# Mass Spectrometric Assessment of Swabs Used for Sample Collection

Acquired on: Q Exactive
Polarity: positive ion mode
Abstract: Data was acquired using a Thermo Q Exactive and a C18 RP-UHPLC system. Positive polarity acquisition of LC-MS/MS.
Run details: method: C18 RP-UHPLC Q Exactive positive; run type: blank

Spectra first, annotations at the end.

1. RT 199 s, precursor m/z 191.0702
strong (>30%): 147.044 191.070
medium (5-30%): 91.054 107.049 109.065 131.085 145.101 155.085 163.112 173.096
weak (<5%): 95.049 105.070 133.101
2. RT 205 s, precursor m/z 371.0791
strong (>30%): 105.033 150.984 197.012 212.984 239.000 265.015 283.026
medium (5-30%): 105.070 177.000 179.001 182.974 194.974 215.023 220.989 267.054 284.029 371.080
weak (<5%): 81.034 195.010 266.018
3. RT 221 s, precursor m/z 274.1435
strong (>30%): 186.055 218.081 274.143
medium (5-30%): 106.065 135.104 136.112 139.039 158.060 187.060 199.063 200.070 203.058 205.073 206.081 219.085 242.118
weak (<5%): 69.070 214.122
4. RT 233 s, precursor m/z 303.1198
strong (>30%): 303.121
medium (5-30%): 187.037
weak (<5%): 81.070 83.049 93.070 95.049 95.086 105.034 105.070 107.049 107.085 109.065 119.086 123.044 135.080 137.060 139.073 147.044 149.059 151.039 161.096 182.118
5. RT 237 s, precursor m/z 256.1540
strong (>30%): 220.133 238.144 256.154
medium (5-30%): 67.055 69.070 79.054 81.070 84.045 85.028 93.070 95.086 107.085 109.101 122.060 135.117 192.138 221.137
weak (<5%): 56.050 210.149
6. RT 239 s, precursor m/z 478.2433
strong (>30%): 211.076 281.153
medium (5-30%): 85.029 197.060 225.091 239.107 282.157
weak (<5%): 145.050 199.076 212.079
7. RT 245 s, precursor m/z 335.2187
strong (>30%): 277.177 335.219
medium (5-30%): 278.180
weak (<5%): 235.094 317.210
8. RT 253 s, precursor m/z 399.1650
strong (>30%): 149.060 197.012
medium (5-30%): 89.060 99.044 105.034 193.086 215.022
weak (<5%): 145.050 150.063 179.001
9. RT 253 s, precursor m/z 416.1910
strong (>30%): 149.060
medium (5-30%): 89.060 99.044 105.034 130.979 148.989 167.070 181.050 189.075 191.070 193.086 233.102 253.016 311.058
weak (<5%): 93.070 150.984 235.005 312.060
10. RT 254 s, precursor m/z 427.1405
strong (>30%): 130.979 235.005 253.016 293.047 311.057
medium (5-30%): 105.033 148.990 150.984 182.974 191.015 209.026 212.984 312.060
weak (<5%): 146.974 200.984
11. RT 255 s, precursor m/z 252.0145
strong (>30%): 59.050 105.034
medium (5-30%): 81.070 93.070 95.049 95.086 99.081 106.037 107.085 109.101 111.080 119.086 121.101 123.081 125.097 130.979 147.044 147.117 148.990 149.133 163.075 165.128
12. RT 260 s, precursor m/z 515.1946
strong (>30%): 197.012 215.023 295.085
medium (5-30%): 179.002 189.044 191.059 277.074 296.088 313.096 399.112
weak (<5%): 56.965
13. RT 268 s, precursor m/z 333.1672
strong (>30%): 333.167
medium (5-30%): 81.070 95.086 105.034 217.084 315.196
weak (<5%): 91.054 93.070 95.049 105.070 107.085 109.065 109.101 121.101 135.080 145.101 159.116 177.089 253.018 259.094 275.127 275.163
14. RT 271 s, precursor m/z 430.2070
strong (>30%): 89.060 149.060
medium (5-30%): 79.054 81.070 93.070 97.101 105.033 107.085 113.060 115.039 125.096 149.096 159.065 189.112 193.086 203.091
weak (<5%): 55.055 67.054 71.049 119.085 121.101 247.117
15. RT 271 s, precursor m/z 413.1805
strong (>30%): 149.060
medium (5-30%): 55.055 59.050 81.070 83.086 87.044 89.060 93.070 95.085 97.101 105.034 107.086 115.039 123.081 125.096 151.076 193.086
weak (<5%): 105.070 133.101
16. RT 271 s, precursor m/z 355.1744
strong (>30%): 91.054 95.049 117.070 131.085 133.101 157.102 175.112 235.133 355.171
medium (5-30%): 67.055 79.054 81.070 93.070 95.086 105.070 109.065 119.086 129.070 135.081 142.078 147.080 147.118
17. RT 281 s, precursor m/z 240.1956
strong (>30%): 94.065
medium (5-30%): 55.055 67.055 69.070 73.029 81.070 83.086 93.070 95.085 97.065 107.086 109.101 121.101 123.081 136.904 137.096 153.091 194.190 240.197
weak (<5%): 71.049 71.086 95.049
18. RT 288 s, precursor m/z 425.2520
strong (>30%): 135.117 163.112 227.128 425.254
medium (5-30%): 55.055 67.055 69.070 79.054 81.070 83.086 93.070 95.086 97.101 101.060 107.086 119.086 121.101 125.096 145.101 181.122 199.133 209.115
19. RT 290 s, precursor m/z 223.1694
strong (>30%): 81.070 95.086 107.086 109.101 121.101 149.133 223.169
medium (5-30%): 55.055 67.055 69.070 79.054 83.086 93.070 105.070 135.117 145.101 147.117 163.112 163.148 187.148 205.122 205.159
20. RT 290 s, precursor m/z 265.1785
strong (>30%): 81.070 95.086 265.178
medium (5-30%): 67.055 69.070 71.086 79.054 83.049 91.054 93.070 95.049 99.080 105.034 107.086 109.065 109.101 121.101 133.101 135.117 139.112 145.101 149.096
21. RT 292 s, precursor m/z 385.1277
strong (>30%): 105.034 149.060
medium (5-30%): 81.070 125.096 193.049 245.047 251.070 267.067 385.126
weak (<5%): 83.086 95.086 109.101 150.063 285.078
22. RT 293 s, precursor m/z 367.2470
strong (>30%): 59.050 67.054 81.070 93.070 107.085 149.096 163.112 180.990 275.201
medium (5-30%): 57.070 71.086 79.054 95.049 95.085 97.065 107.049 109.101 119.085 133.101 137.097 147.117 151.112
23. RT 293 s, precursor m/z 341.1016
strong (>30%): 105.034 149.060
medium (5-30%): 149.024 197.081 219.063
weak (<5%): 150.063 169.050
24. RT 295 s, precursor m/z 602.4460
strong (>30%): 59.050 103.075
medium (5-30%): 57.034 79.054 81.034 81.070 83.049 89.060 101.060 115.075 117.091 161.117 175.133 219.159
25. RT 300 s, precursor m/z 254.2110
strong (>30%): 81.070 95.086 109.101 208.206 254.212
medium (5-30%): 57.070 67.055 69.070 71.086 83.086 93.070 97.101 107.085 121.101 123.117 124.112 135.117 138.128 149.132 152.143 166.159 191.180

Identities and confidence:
1 (191.0702): Ion formula C11H11O3+; adduct and structure open.
Fragment ions: 91.054 C7H7+; 95.049 C6H7O+ loss of C5H4O2; 105.070 C8H9+ loss of C3H2O3; 107.049 C7H7O+ loss of C4H4O2; 109.065 C7H9O+ loss of C4H2O2; 147.044 C9H7O2+ loss of C2H4O; 191.070 C11H11O3+ precursor
2 (371.0791): The ion is best explained as C16H19O8S+.
Fragment ions: 81.034 C5H5O+; 105.033 C7H5O+; 105.070 C8H9+; 177.000 C9H5O2S+; 179.001 C5H7O5S+; 195.010 C9H7O3S+; 197.012 C5H9O6S+; 212.984 C8H5O5S+; 215.023 C5H11O7S+; 239.000 C10H7O5S+; 265.015 C12H9O5S+; 267.054 C9H15O7S+; 283.026 C12H11O6S+ loss of C4H8O2; 371.080 C16H19O8S+ precursor
3 (274.1435): Ion C16H20NO3+, likely [M+H]+ of C16H19NO3; structure open.
Fragment ions: 69.070 C5H9+; 106.065 C7H8N+; 136.112 C9H14N+; 139.039 C7H7O3+; 158.060 C10H8NO+; 186.055 C11H8NO2+ loss of C5H12O; 200.070 C12H10NO2+ loss of C4H10O; 205.073 C11H11NO3+•; 206.081 C11H12NO3+ loss of C5H8; 214.122 C14H16NO+ loss of C2H4O2; 218.081 C12H12NO3+ loss of C4H8; 242.118 C15H16NO2+ loss of CH4O; 274.143 C16H20NO3+ precursor
4 (303.1198): Ion C15H20NaO5+, likely [M+Na]+ of C15H20O5; structure open.
Fragment ions: 81.070 C6H9+; 83.049 C5H7O+; 93.070 C7H9+; 95.049 C6H7O+; 95.086 C7H11+; 105.034 C7H5O+; 105.070 C8H9+; 107.049 C7H7O+; 107.085 C8H11+; 109.065 C7H9O+; 119.086 C9H11+; 123.044 C7H7O2+; 135.080 C9H11O+; 137.060 C8H9O2+; 139.073 C6H12NaO2+; 147.044 C9H7O2+; 149.059 C9H9O2+; 151.039 C8H7O3+; 161.096 C11H13O+; 187.037 C9H8NaO3+; 303.121 C15H20NaO5+ precursor
5 (256.1540): Ion C13H22NO4+, likely [M+H]+ of C13H21NO4; structure open.
Fragment ions: 56.050 C3H6N+; 67.055 C5H7+; 69.070 C5H9+; 79.054 C6H7+; 81.070 C6H9+; 84.045 C4H6NO+; 85.028 C4H5O2+; 93.070 C7H9+; 95.086 C7H11+; 107.085 C8H11+; 109.101 C8H13+; 122.060 C7H8NO+; 135.117 C10H15+; 192.138 C12H18NO+ loss of CH2O2 + H2O; 210.149 C12H20NO2+ loss of CH2O2; 220.133 C13H18NO2+ loss of 2 H2O; 238.144 C13H20NO3+ loss of H2O; 256.154 C13H22NO4+ precursor
6 (478.2433): Ion C25H36NO8+, likely [M+NH4]+ of C25H32O8; structure open.
Fragment ions: 85.029 C4H5O2+; 145.050 C6H9O4+; 197.060 C13H9O2+; 199.076 C13H11O2+; 211.076 C14H11O2+; 225.091 C15H13O2+; 239.107 C16H15O2+; 281.153 C19H21O2+
7 (335.2187): Ion C18H32NaO4+, likely [M+Na]+ of C18H32O4; structure open.
Fragment ions: 235.094 C11H16NaO4+; 277.177 C15H26NaO3+ loss of C3H6O; 317.210 C18H30NaO3+ loss of H2O; 335.219 C18H32NaO4+ precursor
8 (399.1650): Ion C19H27O9+, likely [M+H]+ of C19H26O9; structure open. Likely class: Benzene and substituted derivatives.
Chance of each structure for C19H26O9 [M+H]+: O=C(CCC(=O)OCCOCCOC(=O)c1ccccc1)OCCOCCO (in silico), p=13%; O=C(O)CCC(=O)OCCOCCOCCOCCOC(=O)c1ccccc1 (in silico), p=3%; not listed, p=84%
Fragment ions: 89.060 C4H9O2+; 99.044 C5H7O2+; 105.034 C7H5O+; 145.050 C6H9O4+; 149.060 C9H9O2+; 193.086 C11H13O3+
9 (416.1910): Ion formula C19H30NO9+; adduct and structure open. This ion alone may not settle the call.
Fragment ions: 89.060 C4H9O2+; 93.070 C7H9+; 99.044 C5H7O2+; 105.034 C7H5O+; 149.060 C9H9O2+; 167.070 C9H11O3+; 181.050 C9H9O4+; 189.075 C8H13O5+; 191.070 C11H11O3+; 193.086 C11H13O3+; 233.102 C10H17O6+
10 (427.1405): Unassigned.
11 (252.0145): Best formula C8H10FNO3S2 as [M+H]+; not identified further.
Fragment ions: 59.050 C3H7O+; 81.070 C6H9+; 93.070 C7H9+; 95.049 C6H7O+; 95.086 C7H11+; 99.081 C6H11O+; 105.034 C7H5O+; 107.085 C8H11+; 111.080 C7H11O+; 123.081 C8H11O+; 130.979 C4H3O3S+; 148.990 C5H6FS2+
12 (515.1946): No annotation.
13 (333.1672): Ion formula C17H26NaO5+; adduct and structure open.
Fragment ions: 81.070 C6H9+; 91.054 C7H7+; 93.070 C7H9+; 95.049 C6H7O+; 95.086 C7H11+; 105.034 C7H5O+; 105.070 C8H9+; 107.085 C8H11+; 109.065 C7H9O+; 109.101 C8H13+; 121.101 C9H13+; 135.080 C9H11O+; 145.101 C11H13+; 159.116 C12H15+; 177.089 C9H14NaO2+; 217.084 C11H14NaO3+; 259.094 C13H16NaO4+ loss of C4H10O; 275.163 C15H24NaO3+ loss of C2H2O2; 333.167 C17H26NaO5+ precursor
14 (430.2070): Ion C20H32NO9+, likely [M+NH4]+ of C20H28O9; structure open. Likely class: Benzene and substituted derivatives.
Chance of each structure for C20H28O9 [M+NH4]+: O=C(CCCC(=O)OCCOCCOC(=O)c1ccccc1)OCCOCCO (in silico), p=11%; not listed, p=89%
Fragment ions: 55.055 C4H7+; 67.054 C5H7+; 71.049 C4H7O+; 79.054 C6H7+; 81.070 C6H9+; 89.060 C4H9O2+; 93.070 C7H9+; 97.101 C7H13+; 105.033 C7H5O+; 107.085 C8H11+; 113.060 C6H9O2+; 115.039 C5H7O3+; 119.085 C9H11+; 121.101 C9H13+; 125.096 C8H13O+; 149.060 C9H9O2+; 149.096 C10H13O+; 159.065 C7H11O4+; 189.112 C9H17O4+; 193.086 C11H13O3+; 203.091 C9H15O5+; 247.117 C11H19O6+
15 (413.1805): Ion formula C20H29O9+; adduct and structure open. This ion alone may not settle the call.
Fragment ions: 55.055 C4H7+; 59.050 C3H7O+; 81.070 C6H9+; 83.086 C6H11+; 87.044 C4H7O2+; 89.060 C4H9O2+; 93.070 C7H9+; 95.085 C7H11+; 97.101 C7H13+; 105.034 C7H5O+; 105.070 C8H9+; 107.086 C8H11+; 115.039 C5H7O3+; 123.081 C8H11O+; 125.096 C8H13O+; 133.101 C10H13+; 149.060 C9H9O2+; 151.076 C9H11O2+; 193.086 C11H13O3+
16 (355.1744): Ion C18H27O7+, likely [M+H]+ of C18H26O7; structure open.
Fragment ions: 67.055 C5H7+; 79.054 C6H7+; 81.070 C6H9+; 91.054 C7H7+; 93.070 C7H9+; 95.049 C6H7O+; 95.086 C7H11+; 105.070 C8H9+; 109.065 C7H9O+; 117.070 C9H9+; 119.086 C9H11+; 129.070 C10H9+; 131.085 C10H11+; 133.101 C10H13+; 135.081 C9H11O+; 142.078 C11H10+•; 147.080 C10H11O+; 147.118 C11H15+; 157.102 C12H13+; 175.112 C12H15O+; 235.133 C14H19O3+; 355.171 C18H27O7+ precursor
17 (240.1956): Ion formula C14H26NO2+; adduct and structure open.
Fragment ions: 55.055 C4H7+; 67.055 C5H7+; 69.070 C5H9+; 71.049 C4H7O+; 71.086 C5H11+; 73.029 C3H5O2+; 81.070 C6H9+; 83.086 C6H11+; 93.070 C7H9+; 94.065 C6H8N+; 95.049 C6H7O+; 95.085 C7H11+; 97.065 C6H9O+; 107.086 C8H11+; 109.101 C8H13+; 121.101 C9H13+; 123.081 C8H11O+; 137.096 C9H13O+; 153.091 C9H13O2+ loss of C5H13N; 194.190 C13H24N+ loss of CH2O2; 240.197 C14H26NO2+ precursor
18 (425.2520): Ion C23H37O7+, likely [M+H]+ of C23H36O7; structure open.
Fragment ions: 55.055 C4H7+; 67.055 C5H7+; 69.070 C5H9+; 79.054 C6H7+; 81.070 C6H9+; 83.086 C6H11+; 93.070 C7H9+; 95.086 C7H11+; 97.101 C7H13+; 101.060 C5H9O2+; 107.086 C8H11+; 119.086 C9H11+; 121.101 C9H13+; 125.096 C8H13O+; 135.117 C10H15+; 145.101 C11H13+; 163.112 C11H15O+; 181.122 C11H17O2+; 199.133 C11H19O3+; 227.128 C12H19O4+; 425.254 C23H37O7+ precursor
19 (223.1694): Ion formula C14H23O2+; adduct and structure open.
Fragment ions: 55.055 C4H7+; 67.055 C5H7+; 69.070 C5H9+; 79.054 C6H7+; 81.070 C6H9+; 83.086 C6H11+; 93.070 C7H9+; 95.086 C7H11+; 105.070 C8H9+; 107.086 C8H11+; 109.101 C8H13+; 121.101 C9H13+; 135.117 C10H15+ loss of C4H8O2; 145.101 C11H13+ loss of C3H10O2; 147.117 C11H15+ loss of C3H8O2; 149.133 C11H17+ loss of C3H6O2; 163.112 C11H15O+ loss of C3H8O; 163.148 C12H19+ loss of C2H4O2; 187.148 C14H19+ loss of 2 H2O; 205.159 C14H21O+ loss of H2O; 223.169 C14H23O2+ precursor
20 (265.1785): Level 3: related to FA 18:3;O, with -C2H6 (-30.0470 Da). So [M+H]+ of C16H24O3. The formula is firmer than the structure.
Fragment ions: 67.055 C5H7+; 69.070 C5H9+; 71.086 C5H11+; 79.054 C6H7+; 81.070 C6H9+; 83.049 C5H7O+; 91.054 C7H7+; 93.070 C7H9+; 95.049 C6H7O+; 95.086 C7H11+; 99.080 C6H11O+; 107.086 C8H11+; 109.101 C8H13+; 121.101 C9H13+; 133.101 C10H13+; 135.117 C10H15+; 145.101 C11H13+; 149.096 C10H13O+; 265.178 C16H25O3+ precursor
21 (385.1277): Unassigned.
22 (367.2470): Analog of MG 18:3; mass difference +13.9793, +O -H2. So [M+H]+ of C21H34O5. The formula is firmer than the structure.
Fragment ions: 57.070 C4H9+; 59.050 C3H7O+; 67.054 C5H7+; 79.054 C6H7+; 81.070 C6H9+; 93.070 C7H9+; 95.049 C6H7O+; 95.085 C7H11+; 97.065 C6H9O+; 107.049 C7H7O+; 107.085 C8H11+; 109.101 C8H13+; 119.085 C9H11+; 133.101 C10H13+; 137.097 C9H13O+; 147.117 C11H15+; 149.096 C10H13O+; 151.112 C10H15O+; 163.112 C11H15O+; 275.201 C18H27O2+ loss of C3H8O3
23 (341.1016): Ion formula C19H17O6+; adduct and structure open.
Fragment ions: 105.034 C7H5O+; 149.024 C8H5O3+; 149.060 C9H9O2+; 169.050 C8H9O4+
24 (602.4460): Ion C29H64NO11+, likely [M+NH4]+ of C29H60O11; structure open. Likely class: Organooxygen compounds.
Chance of each structure for C29H60O11 [M+NH4]+: CC(O)COC(C)COC(C)COC(C)COC(C)COC(C)COC(C)COC(C)COC(C)COCCO (in silico), p=9%; CCOCC(O)COC(C)COC(C)COC(C)COC(C)COC(C)COC(C)COC(C)COC(C)CO, p=4%; not listed, p=87%
Fragment ions: 57.034 C3H5O+; 59.050 C3H7O+; 79.054 C6H7+; 81.034 C5H5O+; 81.070 C6H9+; 83.049 C5H7O+; 89.060 C4H9O2+; 101.060 C5H9O2+; 103.075 C5H11O2+; 115.075 C6H11O2+; 117.091 C6H13O2+; 161.117 C8H17O3+; 175.133 C9H19O3+; 219.159 C11H23O4+
25 (254.2110): Ion formula C15H28NO2+; adduct and structure open.
Fragment ions: 57.070 C4H9+; 67.055 C5H7+; 69.070 C5H9+; 71.086 C5H11+; 81.070 C6H9+; 83.086 C6H11+; 93.070 C7H9+; 95.086 C7H11+; 97.101 C7H13+; 107.085 C8H11+; 109.101 C8H13+; 121.101 C9H13+; 123.117 C9H15+; 124.112 C8H14N+; 135.117 C10H15+; 138.128 C9H16N+; 149.132 C11H17+; 152.143 C10H18N+; 166.159 C11H20N+ loss of C4H8O2; 191.180 C14H23+ loss of CH5NO2; 208.206 C14H26N+ loss of CH2O2; 254.212 C15H28NO2+ precursor
